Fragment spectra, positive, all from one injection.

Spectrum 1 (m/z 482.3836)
71.0866   18.2 C5H11+ | 81.0707   25.2 C6H9+ | 87.0449   17.6 C4H7O2+ | 89.0606   23.6 | 95.0864   24.8 C7H11+ | 100.1129   21.4 | 113.0967   20.4 C7H13O+ | 144.0813   21.2 | 203.1188   13.7 | 227.2016   13.0 C14H27O2+ | 253.1953   13.0 C19H25+ | 341.3050   18.8 C21H41O3+ | 351.3045   64.3 C26H39+ | 352.3077   18.8 | 357.2791   28.4 | 358.2825   18.6 | 369.3159   100.0 C26H41O+ | 370.3194   27.7
-> Ion formula C28H52NO5+; adduct and structure open. Class: Steroids and steroid derivatives. Eluted at 15.2 min.

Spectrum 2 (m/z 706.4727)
57.0710   13.0 C4H9+ | 69.0709   2.1 | 71.0866   4.1 C5H11+ | 73.0295   3.7 | 83.0865   2.6 | 87.0449   100.0 C4H7O2+ | 88.0481   4.1 | 89.0606   8.5 C4H9O2+ | 100.1131   3.8 | 119.0861   3.5 | 121.0651   5.3 | 131.0708   3.9 | 133.0863   4.2 C6H13O3+ | 147.0809   3.6 | 165.0912   3.9 | 233.1900   9.4 C16H25O+ | 277.2163   12.2 C18H29O2+ | 278.2201   2.0
-> C36H68NO12+; most likely C36H64O12 as [M+NH4]+. No structure assigned. Eluted at 15.3 min.
Structure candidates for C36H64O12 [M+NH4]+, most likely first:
CCCCCCCCc1ccc(OCCOCCOCCOCCOCCOCCOCCOCCOCCOCCOC(C)=O)cc1, p=0.45
CCCCCCCCc1ccc(OCCOCCOCCOCCOCCOCCOCCOCCOCCOCCC(=O)OC)cc1, p=0.07
something else, p=0.48

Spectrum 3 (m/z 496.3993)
57.0710   6.5 C4H9+ | 71.0866   9.5 C5H11+ | 85.1020   6.4 C6H13+ | 87.0449   8.9 C4H7O2+ | 89.0605   20.6 | 100.1128   9.1 | 105.0706   7.2 C8H9+ | 109.1017   4.2 C8H13+ | 133.0863   6.3 | 255.2104   4.4 C19H27+ | 336.8039   5.5 | 365.3203   100.0 C27H41+ | 366.3238   30.7 | 367.3270   4.4 | 383.3306   17.6 C27H43O+ | 384.3344   6.2 | 425.3441   4.3 C29H45O2+ (H9NO3 lost) | 426.7990   4.6
-> C29H54NO5+; most likely C29H50O5 as [M+NH4]+. No structure assigned. Class: Steroids and steroid derivatives. Eluted at 15.3 min.

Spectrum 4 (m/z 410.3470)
57.0710   16.9 C4H9+ | 71.0866   21.6 C5H11+ | 73.0660   5.6 C4H9O+ | 83.0865   3.9 | 85.1020   24.8 C6H13+ | 87.0450   4.8 C4H7O2+ | 89.0606   100.0 | 90.0638   4.6 | 99.1175   5.6 C7H15+ | 100.1128   15.3 | 105.0704   5.4 C8H9+ | 133.0865   41.8 | 155.0704   19.5 C8H11O3+ | 177.1128   6.9 | 183.0656   26.2 | 239.1494   8.0 C10H23O6+ | 295.2418   8.9 | 296.2451   10.6
-> C21H48NO6+; most likely C21H44O6 as [M+NH4]+. No structure assigned. Class: Organooxygen compounds. Eluted at 15.3 min.
Structure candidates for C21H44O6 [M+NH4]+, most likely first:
2-[2-[2-[2-(2-undecoxyethoxy)ethoxy]ethoxy]ethoxy]ethanol, CCCCCCCCCCCOCCOCCOCCOCCOCCO, p=0.44
CCCCCCCC(C)CCOCCOCCOCCOCCOCCO, p=0.07
CCCCCCC(C)CCCOCCOCCOCCOCCOCCO, p=0.05
CCCCCCCCC(C)COCCOCCOCCOCCOCCO, p=0.05
CC(C)CCCCCCCCOCCOCCOCCOCCOCCO, p=0.04
something else, p=0.35

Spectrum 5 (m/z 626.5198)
57.0710   80.5 C4H9+ | 59.0503   27.1 C3H7O+ | 69.0709   20.3 C5H9+ | 71.0865   100.0 C5H11+ | 73.0658   28.5 C4H9O+ | 81.0707   18.1 C6H9+ | 83.0865   25.1 C6H11+ | 85.1020   78.1 C6H13+ | 87.0447   17.9 C4H7O2+ | 89.0606   92.9 | 90.0922   58.4 | 95.0860   20.5 C7H11+ | 97.1020   18.7 C7H13+ | 99.1177   20.2 C7H15+ | 100.1128   45.8 | 133.0867   31.4 | 540.3669   50.3 | 568.3604   18.8
-> Ion formula C33H72NO9+; adduct and structure open. Class: Organooxygen compounds. Eluted at 15.4 min.

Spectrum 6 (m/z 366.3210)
57.0710   17.2 C4H9+ | 71.0865   22.3 C5H11+ | 73.0657   4.3 C4H9O+ | 83.0862   3.3 | 85.1020   22.5 C6H13+ | 89.0606   100.0 | 90.0638   3.9 | 97.1019   3.9 | 99.1176   4.0 C7H15+ | 101.0600   3.6 | 105.0706   3.5 | 107.0709   7.1 C4H11O3+ | 133.0865   38.8 | 134.0897   3.5 | 151.0968   5.6 C6H15O4+ | 177.1127   7.6 | 195.1231   21.2 C8H19O5+ | 349.2948   3.7
-> C19H44NO5+; most likely C19H40O5 as [M+NH4]+. No structure assigned. Class: Organooxygen compounds. Eluted at 15.4 min.
Structure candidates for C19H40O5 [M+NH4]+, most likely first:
2-[2-[2-(2-undecoxyethoxy)ethoxy]ethoxy]ethanol, CCCCCCCCCCCOCCOCCOCCOCCO, p=0.50
2-[2-[2-[2-(9-methyldecoxy)ethoxy]ethoxy]ethoxy]ethanol, CC(C)CCCCCCCCOCCOCCOCCOCCO, p=0.04
something else, p=0.46

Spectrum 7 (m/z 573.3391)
60.0567   4.6 | 71.0866   4.4 C5H11+ | 73.0658   7.4 C4H9O+ | 86.0608   6.0 | 87.0450   4.1 C4H7O2+ | 89.0605   8.1 | 100.0891   7.7 | 100.1129   6.2 | 105.0705   15.8 C8H9+ | 115.0757   19.4 C6H11O2+ | 121.0653   3.9 | 133.0866   4.3 | 135.0808   8.0 | 279.1942   4.1 C15H28NaO3+ | 319.0864   11.5 | 513.3188   100.0 C29H46NaO6+ (C2H4O2 lost) | 514.3218   34.5 | 573.3390   85.8 C31H50NaO8+ precursor
-> C31H50NaO8+; most likely C31H50O8 as [M+Na]+. No structure assigned. Class: Steroids and steroid derivatives. Eluted at 15.4 min.

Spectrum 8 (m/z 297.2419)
67.0552   39.4 C5H7+ | 69.0709   43.1 C5H9+ | 81.0708   64.0 C6H9+ | 83.0864   59.1 C6H11+ | 93.0707   39.0 C7H9+ | 95.0863   71.2 C7H11+ | 97.1019   26.6 C7H13+ | 107.0862   59.5 C8H11+ | 109.1017   43.7 C8H13+ | 121.1016   100.0 C9H13+ | 123.1174   19.3 C9H15+ | 135.1173   76.8 C10H15+ | 137.1329   24.3 C10H17+ | 149.1327   39.0 C11H17+ | 151.1483   20.8 C11H19+ | 167.1433   52.7 C11H19O+ | 233.2264   68.7 C17H29+ (CH2O2 + H2O lost) | 243.2109   24.6 C18H27+ (3 H2O lost)
-> Ion formula C18H33O3+; adduct and structure open. Eluted at 15.4 min.

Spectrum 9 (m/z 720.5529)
57.0710   39.0 C4H9+ | 59.0502   23.9 C3H7O+ | 69.0709   16.5 C5H9+ | 71.0866   68.1 C5H11+ | 81.0708   33.4 C6H9+ | 83.0863   35.0 C6H11+ | 85.1020   50.6 C6H13+ | 87.0448   27.2 C4H7O2+ | 89.0606   49.5 | 95.0864   51.8 C7H11+ | 97.1019   23.7 C7H13+ | 109.1018   32.7 C8H13+ | 123.1170   19.0 C9H15+ | 133.0863   24.0 | 184.0741   18.8 C5H15NO4P+ | 239.2364   18.5 C16H31O+ | 579.5342   100.0 C37H71O4+ | 580.5383   41.4
-> Ion formula C39H79NO8P+; adduct and structure open. Class: Glycerophospholipids. Eluted at 15.4 min.

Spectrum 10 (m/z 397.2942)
57.0710   62.7 C4H9+ | 71.0866   94.9 C5H11+ | 83.0866   29.4 C6H11+ | 85.1020   52.1 C6H13+ | 89.0605   93.2 | 95.0864   39.9 C7H11+ | 100.1128   51.8 | 101.0969   22.1 C6H13O+ | 105.0706   67.9 C8H9+ | 109.1017   21.4 C8H13+ | 115.0759   32.5 C6H11O2+ | 121.0653   100.0 | 133.0864   32.4 | 165.0542   29.8 C9H9O3+ | 165.0914   43.3 C10H13O2+ | 283.2425   27.1 C21H31+ | 357.1481   21.1 | 378.2662   47.7
-> C23H41O5+; most likely C23H40O5 as [M+H]+. No structure assigned. Eluted at 15.5 min.
Structure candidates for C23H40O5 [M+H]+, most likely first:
nonoxynol 4, CCCCCCCCCc1ccc(OCCOCCOCCOCCO)cc1, p=0.47
CCCCCCC(C)(C)c1ccc(OCCOCCOCCOCCO)cc1, p=0.05
something else, p=0.48

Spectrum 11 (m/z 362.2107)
57.0709   4.9 C4H9+ | 89.0605   5.6 | 91.0550   8.1 C7H7+ | 103.0547   4.3 C8H7+ | 105.0704   14.0 C8H9+ | 119.0859   99.8 C9H11+ | 120.0892   9.9 | 129.0189   4.2 | 131.0860   5.9 C10H11+ | 165.1271   3.3 | 173.0967   6.3 C12H13O+ | 199.0759   3.8 | 199.1121   12.1 C14H15O+ | 227.1061   16.0 C15H15O2+ | 239.1069   3.5 | 267.1379   100.0 C18H19O2+ (C6H9N lost) | 268.1412   20.3 | 345.1848   6.9 C24H25O2+ (NH3 lost)
-> C24H28NO2+; most likely C24H24O2 as [M+NH4]+. No structure assigned. Eluted at 15.5 min.

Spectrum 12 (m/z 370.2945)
57.0710   29.6 C4H9+ | 71.0865   100.0 C5H11+ | 73.0294   7.9 C3H5O2+ | 81.0707   9.9 C6H9+ | 85.1020   63.8 C6H13+ | 89.0605   75.0 | 95.0863   12.2 C7H11+ | 109.1017   9.0 C8H13+ | 121.0652   82.7 | 122.0687   8.3 | 123.1171   7.7 C9H15+ | 133.0863   39.4 | 139.0757   11.1 C8H11O2+ | 147.0804   7.0 C10H11O+ | 165.0911   87.3 C10H13O2+ | 166.0944   9.1 | 227.1277   68.1 C12H19O4+ | 228.1310   11.3
-> C21H40NO4+; most likely C21H36O4 as [M+NH4]+. No structure assigned. Eluted at 15.5 min.

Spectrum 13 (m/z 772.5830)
57.0710   66.7 C4H9+ | 67.0552   36.7 C5H7+ | 69.0709   48.8 C5H9+ | 71.0865   84.2 C5H11+ | 73.0658   22.6 C4H9O+ | 81.0708   61.2 C6H9+ | 83.0864   47.8 C6H11+ | 85.1020   64.9 C6H13+ | 89.0606   83.2 | 95.0863   74.9 C7H11+ | 97.1019   41.4 C7H13+ | 109.1016   41.7 C8H13+ | 111.1175   24.1 C8H15+ | 117.0916   19.8 C6H13O2+ | 121.1018   28.3 C9H13+ | 184.0735   51.6 C5H15NO4P+ | 631.5677   100.0 C41H75O4+ | 632.5695   46.9
-> Ion formula C43H83NO8P+; adduct and structure open. Class: Glycerophospholipids. Eluted at 15.5 min.

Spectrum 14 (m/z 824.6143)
67.0553   33.8 C5H7+ | 69.0709   25.5 C5H9+ | 71.0865   55.3 C5H11+ | 81.0708   51.6 C6H9+ | 83.0864   28.1 C6H11+ | 85.1020   41.9 C6H13+ | 89.0605   73.7 | 95.0863   61.5 C7H11+ | 97.1018   27.8 C7H13+ | 105.0705   66.4 C8H9+ | 109.1018   33.8 C8H13+ | 117.0551   41.4 C5H9O3+ | 133.0861   32.6 | 135.0808   100.0 | 173.0967   26.8 C12H13O+ | 209.1173   46.3 C12H17O3+ | 683.5961   92.0 C45H79O4+ | 684.6006   46.8
-> Ion formula C47H87NO8P+; adduct and structure open. Class: Glycerophospholipids. Eluted at 15.5 min.

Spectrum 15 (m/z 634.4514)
57.0710   9.5 C4H9+ | 59.0503   6.3 C3H7O+ | 71.0865   25.6 C5H11+ | 73.0293   6.1 C3H5O2+ | 85.1020   14.5 C6H13+ | 87.0449   22.9 C4H7O2+ | 89.0605   100.0 C4H9O2+ | 100.1128   9.8 | 121.0652   21.4 | 133.0864   58.4 C6H13O3+ | 135.0809   6.8 | 147.0806   11.6 C10H11O+ | 149.0963   11.3 C10H13O+ | 163.1116   8.6 C11H15O+ | 165.0911   14.8 C10H13O2+ | 177.1127   10.3 C8H17O4+ | 247.2055   13.9 C17H27O+ | 291.2320   22.3 C19H31O2+
-> Ion formula C33H64NO10+; adduct and structure open. Eluted at 15.6 min.

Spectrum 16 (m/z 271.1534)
58.0662   13.8 | 60.0455   25.8 | 69.0709   13.7 C5H9+ | 73.0657   16.1 C4H9O+ | 81.0708   13.7 C6H9+ | 83.0862   10.9 C6H11+ | 89.0606   54.9 C4H9O2+ | 93.0708   15.8 C7H9+ | 95.0863   22.7 C7H11+ | 101.0603   14.9 C5H9O2+ | 109.1017   19.7 C8H13+ | 111.1170   13.2 C8H15+ | 121.0652   100.0 | 123.1173   13.4 C9H15+ | 133.0862   12.5 C6H13O3+ | 149.1329   14.9 C11H17+ | 163.1482   14.4 C12H19+ | 165.0910   23.8 C10H13O2+
-> C14H23O5+; most likely C14H22O5 as [M+H]+. No structure assigned. Eluted at 15.6 min.

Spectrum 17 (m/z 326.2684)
57.0710   34.1 C4H9+ | 60.0454   10.3 | 71.0866   100.0 C5H11+ | 73.0294   11.9 C3H5O2+ | 85.1020   53.0 C6H13+ | 89.0606   89.3 | 95.0501   14.5 C6H7O+ | 95.0863   7.9 C7H11+ | 98.9849   32.5 | 100.1130   7.2 | 101.0604   8.4 C5H9O2+ | 109.1017   14.1 C8H13+ | 121.0652   69.6 | 122.0686   6.6 | 133.0864   11.9 | 165.0909   21.9 C10H13O2+ | 183.1020   82.6 C10H15O3+ | 184.1053   11.6
-> Ion formula C19H36NO3+; adduct and structure open. Eluted at 15.7 min.

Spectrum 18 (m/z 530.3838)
89.0606   2.4 | 105.0705   100.0 C8H9+ | 106.0738   9.2 | 159.1168   2.2 | 213.1639   6.2 C16H21+ | 227.1792   4.1 C17H23+ | 241.1953   2.2 | 319.2420   5.6 | 331.2054   2.9 | 337.2525   14.7 C24H33O+ | 338.2558   4.3 | 349.2160   5.1 | 355.2634   4.0 | 459.3255   86.2 C32H43O2+ (H9NO3 lost) | 460.3288   33.3 | 461.3319   4.9 | 477.3360   7.1 C32H45O3+ (2 H2O + NH3 lost) | 478.3402   2.9
-> C32H52NO5+; most likely C32H48O5 as [M+NH4]+. No structure assigned. Class: Steroids and steroid derivatives. Eluted at 15.7 min.
Structure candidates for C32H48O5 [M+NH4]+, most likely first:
Cc1ccc(COC(=O)CCC(C)C2CCC3C4C(O)CC5CC(O)CCC5(C)C4CC(O)C23C)cc1, p=0.17
CC(CCC(=O)OCCc1ccccc1)C1CCC2C3C(O)CC4CC(O)CCC4(C)C3CC(O)C12C (in silico), p=0.09
something else, p=0.74

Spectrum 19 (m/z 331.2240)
69.0709   3.3 C5H9+ | 71.0866   6.9 C5H11+ | 81.0708   6.1 C6H9+ | 83.0863   3.2 C6H11+ | 87.0449   3.1 C4H7O2+ | 95.0862   8.5 C7H11+ | 98.9848   17.4 | 99.0450   7.8 C5H7O2+ | 105.0708   11.1 C8H9+ | 109.1016   9.4 C8H13+ | 115.0758   7.8 C6H11O2+ | 121.1013   7.2 C9H13+ | 135.1173   3.5 C10H15+ | 165.0913   3.2 C10H13O2+ | 171.1018   3.2 C9H15O3+ | 239.1806   3.1 C18H23+ (CH9NaO3 lost) | 285.1874   6.1 | 331.2251   100.0 C19H32NaO3+ precursor
-> Ion formula C19H32NaO3+; adduct and structure open. This ion alone may not settle the call. Eluted at 15.7 min.

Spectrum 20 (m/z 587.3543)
59.0503   12.5 C3H7O+ | 74.0973   6.6 | 76.0766   16.6 | 87.0449   11.9 C4H7O2+ | 89.0606   15.4 | 100.1126   7.8 | 101.0604   8.0 C5H9O2+ | 105.0706   13.0 C8H9+ | 115.0760   9.3 C6H11O2+ | 133.0861   7.7 | 467.3118   19.3 | 468.3157   6.0 | 469.3277   6.4 C28H46NaO4+ | 471.3084   7.4 C27H44NaO5+ | 527.3350   100.0 C30H48NaO6+ (C2H4O2 lost) | 528.3378   34.8 | 529.3407   5.5 | 587.3553   87.8 C32H52NaO8+ precursor
-> C32H52NaO8+; most likely C32H52O8 as [M+Na]+. No structure assigned. Class: Steroids and steroid derivatives. Eluted at 15.7 min.

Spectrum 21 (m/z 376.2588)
57.0712   1.3 | 69.0709   1.9 C5H9+ | 81.0708   1.6 C6H9+ | 83.0864   1.3 C6H11+ | 95.0863   0.9 C7H11+ | 105.0706   4.9 C8H9+ | 107.0859   1.1 C8H11+ | 135.1172   0.9 C10H15+ | 143.0708   1.2 C7H11O3+ | 163.1480   1.5 C12H19+ | 209.1301   1.2 C11H17N2O2+ | 271.2066   1.6 C19H27O+ | 292.2015   1.8 C16H26N3O2+ (C5H8O lost) | 293.1856   4.0 C16H25N2O3+ (C5H9N lost) | 299.2001   1.2 | 302.1864   4.4 C17H24N3O2+ (C4H10O lost) | 358.2486   1.4 C21H32N3O2+ (H2O lost) | 376.2592   100.0 C21H34N3O3+ precursor
-> Best ion formula, uncertain: C21H34N3O3+. Eluted at 15.7 min.

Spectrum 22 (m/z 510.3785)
57.0710   8.7 C4H9+ | 71.0866   11.0 C5H11+ | 85.1020   10.1 C6H13+ | 89.0606   12.9 | 101.0605   100.0 C5H9O2+ | 102.0635   5.6 | 119.0707   6.1 C5H11O3+ | 133.0865   5.9 | 254.2473   6.8 C16H32NO+ | 282.2783   7.2 | 321.2581   8.7 | 339.2685   18.3 | 340.2722   5.9 | 357.2789   27.7 | 358.2816   7.2 | 369.3359   7.7 C23H45O3+ | 415.3210   6.5 C27H43O3+ (C2H9NO3 lost) | 457.3309   9.9 C29H45O4+ (2 H2O + NH3 lost)
-> C29H52NO6+; most likely C29H48O6 as [M+NH4]+. No structure assigned. Class: Steroids and steroid derivatives. Eluted at 15.7 min.

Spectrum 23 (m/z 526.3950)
57.0710   5.8 C4H9+ | 71.0866   11.6 C5H11+ | 73.0659   2.7 | 83.0864   2.1 | 85.1020   11.1 C6H13+ | 87.0449   100.0 C4H7O2+ | 88.0482   4.7 | 89.0606   20.5 C4H9O2+ | 100.1129   7.0 | 131.0710   2.5 | 133.0863   6.0 C6H13O3+
-> C26H56NO9+; most likely C26H52O9 as [M+NH4]+. No structure assigned. Eluted at 15.8 min.
Structure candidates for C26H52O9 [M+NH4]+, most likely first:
CCCCCCCCCCOCCOCCOCCOCCOCCOCCOCCOC(C)=O, p=0.50
something else, p=0.50

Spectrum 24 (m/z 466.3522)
57.0710   4.0 | 71.0865   5.5 C5H11+ | 85.1020   4.8 C6H13+ | 89.0606   13.1 | 90.0922   5.6 | 100.1128   13.0 | 135.1171   3.9 | 161.1325   3.6 | 175.1488   3.7 | 195.1382   4.7 C12H19O2+ | 215.1797   5.0 C16H23+ | 221.1543   5.3 C14H21O2+ | 247.1690   5.0 C16H23O2+ | 275.2005   4.8 C18H27O2+ | 321.2580   4.4 C24H33+ | 339.2686   8.5 C24H35O+ | 357.2789   100.0 C24H37O2+ | 358.2822   29.6
-> C27H48NO5+; most likely C27H44O5 as [M+NH4]+. No structure assigned. Class: Steroids and steroid derivatives. Eluted at 15.8 min.

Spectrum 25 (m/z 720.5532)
57.0710   46.5 C4H9+ | 59.0502   26.8 C3H7O+ | 69.0709   20.9 C5H9+ | 71.0866   66.6 C5H11+ | 81.0707   33.2 C6H9+ | 83.0864   35.1 C6H11+ | 85.1020   51.0 C6H13+ | 87.0449   20.2 C4H7O2+ | 89.0607   21.5 | 95.0864   52.3 C7H11+ | 97.1019   23.0 C7H13+ | 109.1016   32.8 C8H13+ | 123.1173   18.1 C9H15+ | 184.0742   17.8 C5H15NO4P+ | 239.2369   15.9 C16H31O+ | 577.5195   15.6 C37H69O4+ | 579.5345   100.0 C37H71O4+ | 580.5367   43.5
-> Ion formula C39H79NO8P+; adduct and structure open. Class: Glycerophospholipids. Eluted at 15.8 min.

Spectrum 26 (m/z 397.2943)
57.0710   41.8 C4H9+ | 71.0865   51.7 C5H11+ | 83.0864   18.5 C6H11+ | 85.1020   30.7 C6H13+ | 89.0605   76.7 | 95.0863   36.0 C7H11+ | 100.1128   16.4 | 101.0603   13.6 C5H9O2+ | 101.0970   16.4 C6H13O+ | 105.0707   27.9 C8H9+ | 109.1018   43.2 C8H13+ | 115.0757   18.3 C6H11O2+ | 121.0653   100.0 | 133.0863   23.9 | 137.0969   14.2 C9H13O+ | 155.1067   40.5 C9H15O2+ | 165.0914   40.2 C10H13O2+ | 378.2668   28.4
-> C23H41O5+; most likely C23H40O5 as [M+H]+. No structure assigned. Eluted at 15.8 min.
Structure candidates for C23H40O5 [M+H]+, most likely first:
nonoxynol 4, CCCCCCCCCc1ccc(OCCOCCOCCOCCO)cc1, p=0.47
CCCCCCC(C)(C)c1ccc(OCCOCCOCCOCCO)cc1, p=0.05
something else, p=0.48

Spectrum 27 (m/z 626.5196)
57.0710   70.4 C4H9+ | 59.0503   34.6 C3H7O+ | 69.0709   20.1 C5H9+ | 71.0866   100.0 C5H11+ | 73.0659   24.4 C4H9O+ | 83.0865   19.6 C6H11+ | 85.1021   74.5 C6H13+ | 87.0448   23.9 C4H7O2+ | 89.0605   97.4 | 90.0921   63.0 | 95.0864   17.9 C7H11+ | 97.1019   18.6 C7H13+ | 100.1129   18.0 | 105.0705   35.3 C8H9+ | 117.0916   21.1 C6H13O2+ | 133.0865   25.6 | 376.2611   18.8 | 491.3285   34.0
-> Ion formula C33H72NO9+; adduct and structure open. Class: Organooxygen compounds. Eluted at 15.8 min.

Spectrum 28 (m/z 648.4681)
57.0709   11.2 C4H9+ | 59.0501   10.8 C3H7O+ | 71.0865   30.4 C5H11+ | 73.0295   14.6 C3H5O2+ | 73.0657   10.6 C4H9O+ | 85.1020   22.2 C6H13+ | 87.0449   25.5 C4H7O2+ | 89.0606   100.0 | 100.1128   9.9 | 101.0603   8.7 C5H9O2+ | 115.0759   8.4 C6H11O2+ | 121.0654   19.0 | 133.0864   56.0 | 165.0912   14.5 C10H13O2+ | 177.1124   14.5 | 261.2215   29.5 C18H29O+ | 264.2686   8.8 C18H34N+ | 305.2483   29.2 C20H33O2+
-> Ion formula C34H66NO10+; adduct and structure open. Class: Phenol ethers. Eluted at 15.9 min.

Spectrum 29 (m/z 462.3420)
57.0710   56.2 C4H9+ | 69.0708   57.3 C5H9+ | 71.0866   67.1 C5H11+ | 81.0344   65.1 C5H5O+ | 81.0708   62.0 C6H9+ | 83.0864   74.0 C6H11+ | 85.0292   66.3 C4H5O2+ | 89.0605   94.9 | 95.0864   69.8 C7H11+ | 97.0291   65.6 C5H5O2+ | 109.0290   67.6 C6H5O2+ | 109.1018   49.0 C8H13+ | 121.1012   48.9 C9H13+ | 127.0394   89.3 C6H7O3+ | 135.1171   53.8 C10H15+ | 265.2526   100.0 C18H33O+ | 391.2837   48.9 C24H39O4+ (H9NO3 lost) | 409.2939   69.5 C24H41O5+ (2 H2O + NH3 lost)
-> Ion formula C24H48NO7+; adduct and structure open. Eluted at 15.9 min.

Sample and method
Organism or sample type: Fusarium fujikuroi
Acquired on: Q Exactive
Study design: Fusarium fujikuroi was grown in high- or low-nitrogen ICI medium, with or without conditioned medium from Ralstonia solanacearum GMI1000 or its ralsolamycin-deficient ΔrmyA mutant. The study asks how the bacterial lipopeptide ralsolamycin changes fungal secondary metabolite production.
Medium: low-nitrogen ICI medium (6 mM NH4NO3)
Treatment: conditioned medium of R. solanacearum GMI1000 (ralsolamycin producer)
Material: culture extract
Dataset: Fusarium
Accession: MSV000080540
